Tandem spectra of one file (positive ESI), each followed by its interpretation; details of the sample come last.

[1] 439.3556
249.183	14	C16H25O2+
231.210	11	C17H27+
221.193	11
205.194	19	C15H25+
204.183	27
203.179	100	C15H23+
192.186	12
191.177	27
189.162	19	C14H21+
184.073	13
177.164	10
175.147	9	C13H19+
163.147	17	C12H19+
161.133	14	C12H17+
149.131	11	C11H17+
147.114	15
135.116	14	C10H15+
133.100	17	C10H13+
121.100	10	C9H13+
119.084	21
107.082	11
95.083	15
ID: The ion is C30H47O2+. Class: Prenol lipids. RT = 8.4 min

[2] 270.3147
270.315	100	C18H40N+ (precursor)
254.949	1
239.019	1
231.040	1
228.979	2
218.954	1
199.117	1
192.953	2
187.227	2
186.222	9	C12H28N+ loss of C6H12
175.985	1
164.062	1
159.195	3
158.189	28	C10H24N+
156.175	3	C10H22N+
139.043	1
136.929	4
132.928	1
130.157	6
118.920	1
104.109	3
97.967	1
ID: The ion is C18H40N+. Class: Organonitrogen compounds. May be an in-source fragment. RT = 8.5 min

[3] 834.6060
817.580	4	C48H81O10+ loss of NH3
799.565	3
465.251	4
448.234	3
431.276	31	C26H39O5+
428.325	3
427.323	16	C31H41N+•
426.323	26
425.249	3
391.281	10	C24H39O4+
375.278	5
374.276	26
373.272	100	C24H37O3+
357.272	5
356.265	32
355.262	96	C24H35O2+
337.258	3
313.217	3
257.200	3
245.152	3
136.074	5
129.100	5
ID: The ion is C48H84NO10+. Class: Steroids and steroid derivatives. RT = 6.9 min

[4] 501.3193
484.312	33
483.309	51	C30H43O5+ loss of H2O
455.313	44	C29H43O4+ loss of CH2O2
437.299	35
419.298	40
245.153	35	C16H21O2+
233.153	48	C15H21O2+
221.153	35	C14H21O2+
217.153	34
201.163	43	C15H21+
199.147	41	C15H19+
187.146	55	C14H19+
185.130	62
175.147	100	C13H19+
173.131	61	C13H17+
171.117	42	C13H15+
161.131	61	C12H17+
159.116	85	C12H15+
157.104	40
149.096	56	C10H13O+
119.085	46	C9H11+
107.085	35	C8H11+
ID: The ion is C30H45O6+. RT = 7.4 min

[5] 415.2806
415.279	100	C24H40NaO4+ (precursor)
413.247	18
358.279	39
357.277	79	C24H37O2+ loss of H3NaO2
339.267	31	C24H35O+ loss of H5NaO3
299.131	12
285.191	12
261.176	19
249.181	15	C14H26NaO2+
247.168	22	C16H23O2+
217.194	14	C16H25+
187.149	17
175.143	13
163.147	17	C12H19+
161.138	14
149.129	30
147.115	27	C11H15+
135.117	16	C10H15+
133.100	22	C10H13+
119.084	24	C9H11+
118.087	17
107.086	14	C8H11+
ID: [M+Na]+ of C24H40O4: Deoxycholic acid, CC(CCC(=O)O)C1CCC2C3CCC4CC(O)CCC4(C)C3CC(O)C12C, or an isomer much like it. Class: Steroids and steroid derivatives. RT = 7.4 min.
Chance of each structure for C24H40O4 [M+Na]+: Deoxycholic acid, CC(CCC(=O)O)C1CCC2C3CCC4CC(O)CCC4(C)C3CC(O)C12C: 48%; CC(CCC(=O)O)C1CCC2C3CCC4CC(O)CCC4(C)C3C(O)CC12C: 9%; 11beta,12beta-Dihydroxy-5beta-cholan-24-oic Acid, CC(CCC(=O)O)C1CCC2C3CCC4CCCCC4(C)C3C(O)C(O)C12C: 7%; Isodeoxycholic acid, CC(CCC(=O)O)C1CCC2C3C(O)CC4CCCCC4(C)C3CC(O)C12C: 6%; 1beta,3alpha-Dihydroxy-5beta-cholan-24-oic Acid, CC(CCC(=O)O)C1CCC2C3CCC4CC(O)CC(O)C4(C)C3CCC12C: 6%; something else: 24%

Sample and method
Mass spectrometer: maXis
Study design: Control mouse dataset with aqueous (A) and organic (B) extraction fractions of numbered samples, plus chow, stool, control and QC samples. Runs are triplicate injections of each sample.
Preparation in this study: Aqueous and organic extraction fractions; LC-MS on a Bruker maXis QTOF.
Run details: run type: pooled QC
Study: Mouse dataset
